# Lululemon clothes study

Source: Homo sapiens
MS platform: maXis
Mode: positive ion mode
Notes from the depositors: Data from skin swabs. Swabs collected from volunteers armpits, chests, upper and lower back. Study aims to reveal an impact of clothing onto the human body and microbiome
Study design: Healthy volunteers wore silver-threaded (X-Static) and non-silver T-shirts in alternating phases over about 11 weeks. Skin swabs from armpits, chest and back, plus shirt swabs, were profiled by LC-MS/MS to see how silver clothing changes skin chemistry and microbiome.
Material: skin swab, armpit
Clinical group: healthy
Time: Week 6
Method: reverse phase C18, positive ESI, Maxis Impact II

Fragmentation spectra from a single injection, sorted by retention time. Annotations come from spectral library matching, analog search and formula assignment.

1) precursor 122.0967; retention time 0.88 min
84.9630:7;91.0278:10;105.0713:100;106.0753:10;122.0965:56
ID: Composition C8H12N+; not identified further.
Peak assignments: 105.0713 C8H9+; 122.0965 C8H12N+ precursor

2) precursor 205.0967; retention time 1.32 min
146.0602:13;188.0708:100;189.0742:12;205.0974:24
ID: [M+H]+ of Tryptophan (C11H12N2O2); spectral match. C(=O)(O)C(N)Cc1c[nH]c2ccccc12 Alternative with the same formula: O=C(O)CNCc1c[nH]c2ccccc12. Compound class: Organoheterocyclic compounds / Indoles and derivatives.
Peak assignments: 146.0602 C9H8NO+; 188.0708 C11H10NO2+; 205.0974 C11H13N2O2+ precursor

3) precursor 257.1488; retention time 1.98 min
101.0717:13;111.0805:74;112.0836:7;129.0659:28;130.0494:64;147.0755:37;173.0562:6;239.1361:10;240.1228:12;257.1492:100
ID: Composition C12H21N2O4+; not identified further. Likely class: Carboxylic acids and derivatives.
Possible structures for C12H20N2O4 [M+H]+ (probability): N(2)-[(2E)-3-methylhex-2-enoyl]-glutamine, CCCC(C)=CC(=O)NC(CCC(N)=O)C(=O)O, p=0.30; 5-amino-2-(hept-2-enoylamino)-5-oxopentanoic acid, CCCCC=CC(=O)NC(CCC(N)=O)C(=O)O (in silico), p=0.05; not listed, p=0.65
Peak assignments: 101.0717 C4H9N2O+; 111.0805 C7H11O+; 129.0659 C5H9N2O2+; 130.0494 C5H8NO3+; 147.0755 C5H11N2O3+; 173.0562 C6H9N2O4+; 240.1228 C12H18NO4+; 257.1492 C12H21N2O4+ precursor

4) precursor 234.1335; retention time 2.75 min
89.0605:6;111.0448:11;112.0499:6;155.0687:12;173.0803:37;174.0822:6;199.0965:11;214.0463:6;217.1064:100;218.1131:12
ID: Composition C10H20NO5+; not identified further.
Peak assignments: 89.0605 C4H9O2+; 111.0448 C6H7O2+; 155.0687 C8H11O3+; 173.0803 C8H13O4+; 199.0965 C10H15O4+; 217.1064 C10H17O5+

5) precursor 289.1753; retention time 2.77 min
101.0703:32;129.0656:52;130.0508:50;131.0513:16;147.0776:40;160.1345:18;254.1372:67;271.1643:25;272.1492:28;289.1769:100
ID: Likely formula C13H24N2O5 ([M+H]+, ion C13H25N2O5+). Likely class: Carboxylic acids and derivatives.
Possible structures for C13H24N2O5 [M+H]+ (probability): 5-amino-2-(3-hydroxyoctanoylamino)-5-oxopentanoic acid, CCCCCC(O)CC(=O)NC(CCC(N)=O)C(=O)O (in silico), p=0.18; CCCCC(C)(O)CC(=O)NC(CCC(N)=O)C(=O)O, p=0.06; not listed, p=0.76
Peak assignments: 101.0703 C4H9N2O+; 129.0656 C5H9N2O2+; 130.0508 C5H8NO3+; 147.0776 C5H11N2O3+; 160.1345 C8H18NO2+; 254.1372 C13H20NO4+; 271.1643 C13H23N2O4+; 272.1492 C13H22NO5+; 289.1769 C13H25N2O5+ precursor

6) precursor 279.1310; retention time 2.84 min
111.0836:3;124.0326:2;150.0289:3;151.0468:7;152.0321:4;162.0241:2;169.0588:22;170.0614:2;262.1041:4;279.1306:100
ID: Likely formula C12H20N2O4 ([M+Na]+, ion C12H20N2NaO4+). Likely class: Carboxylic acids and derivatives. This ion alone may not settle the call.
Peak assignments: 151.0468 C5H8N2NaO2+; 152.0321 C5H7NNaO3+; 262.1041 C12H17NNaO4+; 279.1306 C12H20N2NaO4+ precursor

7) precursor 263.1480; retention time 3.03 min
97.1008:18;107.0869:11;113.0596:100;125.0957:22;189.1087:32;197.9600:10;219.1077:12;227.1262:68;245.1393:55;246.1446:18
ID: Likely formula C12H22O6 ([M+H]+, ion C12H23O6+).
Possible structures for C12H22O6 [M+H]+ (probability): C=C(C)C(=O)OCCOCCOCCOCCO, p=0.15; CC(=O)CCCC(=O)OCCOCCOCCO (in silico), p=0.04; CC=CC(=O)OCCOCCOCCOCCO, p=0.04; O=C(OCCOCCOCCOCCO)C1CC1 (in silico), p=0.03; not listed, p=0.74
Peak assignments: 97.1008 C7H13+; 107.0869 C8H11+; 113.0596 C6H9O2+; 125.0957 C8H13O+; 227.1262 C12H19O4+; 245.1393 C12H21O5+

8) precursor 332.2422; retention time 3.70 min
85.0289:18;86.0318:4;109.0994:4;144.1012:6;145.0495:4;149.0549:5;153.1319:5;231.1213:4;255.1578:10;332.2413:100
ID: acylcarnitine; CAR 10:0;O; C17H33NO5; [M+H]+.
Peak assignments: 85.0289 C4H5O2+; 109.0994 C8H13+; 144.1012 C7H14NO2+; 145.0495 C6H9O4+; 231.1213 C11H19O5+; 255.1578 C14H23O4+; 332.2413 C17H34NO5+ precursor

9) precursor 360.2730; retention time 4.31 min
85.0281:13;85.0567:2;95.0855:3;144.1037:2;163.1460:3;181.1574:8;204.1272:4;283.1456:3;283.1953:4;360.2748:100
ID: Fragments are those of a acylcarnitine. Mass fits CAR 12:0;O, C19H37NO5, as [M+H]+. Only the carbons, unsaturation and extra oxygens of the chain are known.
Peak assignments: 85.0281 C4H5O2+; 95.0855 C7H11+; 144.1037 C7H14NO2+; 181.1574 C12H21O+; 360.2748 C19H38NO5+ precursor

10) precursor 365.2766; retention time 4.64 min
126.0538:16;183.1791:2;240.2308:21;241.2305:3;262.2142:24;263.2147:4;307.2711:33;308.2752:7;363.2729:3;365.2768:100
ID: Lauramidopropyl betaine, CCCCCCCCCCCC(=O)NCCC[N+](C)(C)CC(=O)[O-] or a close isomer (C19H38N2O3, [M+Na]+). Likely class: Carboxylic acids and derivatives.
Possible structures for C19H38N2O3 [M+Na]+ (probability): Lauramidopropyl betaine, CCCCCCCCCCCC(=O)NCCC[N+](C)(C)CC(=O)[O-], p=0.90; not listed, p=0.10
Peak assignments: 240.2308 C15H30NO+; 365.2768 C19H38N2NaO3+ precursor

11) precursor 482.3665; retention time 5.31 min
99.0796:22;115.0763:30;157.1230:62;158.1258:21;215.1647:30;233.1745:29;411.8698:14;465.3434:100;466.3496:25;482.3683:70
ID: Likely formula C24H48O8 ([M+NH4]+, ion C24H52NO8+).
Possible structures for C24H48O8 [M+NH4]+ (probability): CCC(C)(C)C(=O)OCCCOCCCOCCCOCCCOCCCOCCCO, p=0.10; C=CCOCC(C)OCC(C)OCC(C)OCC(C)OCC(C)OCC(C)OCC(C)O (in silico), p=0.09; not listed, p=0.81
Peak assignments: 99.0796 C6H11O+; 115.0763 C6H11O2+; 157.1230 C9H17O2+; 215.1647 C12H23O3+; 233.1745 C12H25O4+; 465.3434 C24H49O8+; 482.3683 C24H52NO8+ precursor

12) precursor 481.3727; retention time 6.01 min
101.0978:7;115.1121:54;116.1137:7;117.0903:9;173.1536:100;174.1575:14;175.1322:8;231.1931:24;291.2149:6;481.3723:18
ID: Composition C25H53O8+; not identified further.
Peak assignments: 101.0978 C6H13O+; 115.1121 C7H15O+; 117.0903 C6H13O2+; 173.1536 C10H21O2+; 175.1322 C9H19O3+; 231.1931 C13H27O3+; 291.2149 C15H31O5+; 481.3723 C25H53O8+ precursor

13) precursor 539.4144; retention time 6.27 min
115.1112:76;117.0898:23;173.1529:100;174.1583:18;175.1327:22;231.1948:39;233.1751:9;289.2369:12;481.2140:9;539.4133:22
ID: Likely formula C28H58O9 ([M+H]+, ion C28H59O9+).
Possible structures for C28H58O9 [M+H]+ (probability): CCCCOC(C)COC(C)COC(C)COC(C)COC(C)COC(C)COC(C)COC(C)CO, p=0.17; CCCCOCC(C)OCC(C)OCC(C)OCC(C)OCC(C)OCC(C)OCC(C)OCC(C)O, p=0.15; not listed, p=0.68
Peak assignments: 115.1112 C7H15O+; 117.0898 C6H13O2+; 173.1529 C10H21O2+; 175.1327 C9H19O3+; 231.1948 C13H27O3+; 233.1751 C12H25O4+; 289.2369 C16H33O4+; 539.4133 C28H59O9+ precursor

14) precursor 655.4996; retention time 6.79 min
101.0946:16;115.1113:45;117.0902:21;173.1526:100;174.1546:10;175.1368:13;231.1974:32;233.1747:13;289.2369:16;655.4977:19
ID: Likely formula C34H70O11 ([M+H]+, ion C34H71O11+).
Possible structures for C34H70O11 [M+H]+ (probability): CCCCOC(C)COC(C)COC(C)COC(C)COC(C)COC(C)COC(C)COC(C)COC(C)COC(C)CO, p=0.23; CCCCOCC(C)OCC(C)OCC(C)OCC(C)OCC(C)OCC(C)OCC(C)OCC(C)OCC(C)OCC(C)O (in silico), p=0.08; not listed, p=0.69
Peak assignments: 101.0946 C6H13O+; 115.1113 C7H15O+; 117.0902 C6H13O2+; 173.1526 C10H21O2+; 231.1974 C13H27O3+; 233.1747 C12H25O4+; 289.2369 C16H33O4+; 655.4977 C34H71O11+ precursor

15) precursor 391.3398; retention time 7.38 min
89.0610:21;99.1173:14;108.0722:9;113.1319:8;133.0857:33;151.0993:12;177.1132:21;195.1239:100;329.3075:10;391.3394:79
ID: Likely formula C22H46O5 ([M+H]+, ion C22H47O5+).
Possible structures for C22H46O5 [M+H]+ (probability): 2-[2-[2-(2-tetradecoxyethoxy)ethoxy]ethoxy]ethanol, CCCCCCCCCCCCCCOCCOCCOCCOCCO, p=0.48; not listed, p=0.52
Peak assignments: 99.1173 C7H15+; 113.1319 C8H17+; 195.1239 C8H19O5+; 329.3075 C20H41O3+; 391.3394 C22H47O5+ precursor

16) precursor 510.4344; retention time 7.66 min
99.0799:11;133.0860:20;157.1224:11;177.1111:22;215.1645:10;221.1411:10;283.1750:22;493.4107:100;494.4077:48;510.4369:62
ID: Composition C27H60NO7+; not identified further. Likely class: Organooxygen compounds.
Peak assignments: 99.0799 C6H11O+; 157.1224 C9H17O2+; 215.1645 C12H23O3+; 283.1750 C12H27O7+; 493.4107 C27H57O7+; 494.4077 C26H56NO7+; 510.4369 C27H60NO7+ precursor
